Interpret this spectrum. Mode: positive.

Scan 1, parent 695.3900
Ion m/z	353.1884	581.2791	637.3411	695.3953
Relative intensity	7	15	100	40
assignment	C19H22FN6+	C32H34FN8O2+	C36H42FN8O2+ (C2H6N2 lost)	precursor
Identity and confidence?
Ion C38H48FN10O2+; neutral C38H47FN10O2, RDBE 20; structure open. tR 566 s.

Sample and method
Source: Homo sapiens
MS platform: LTQ Orbitrap Velos
Preparation in this study: Lipids extracted from cell monolayers by chloroform/methanol (MPLEx); lipid phase analysed by LC-MS/MS on an LTQ Orbitrap Velos, positive mode.
Extract: chloroform/methanol lipid phase (MPLEx)
Treatment: mock infection (no virus)
Method: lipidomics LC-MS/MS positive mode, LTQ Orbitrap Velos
Time: 0 h
Material: hepatocarcinoma cell line cells
Dataset: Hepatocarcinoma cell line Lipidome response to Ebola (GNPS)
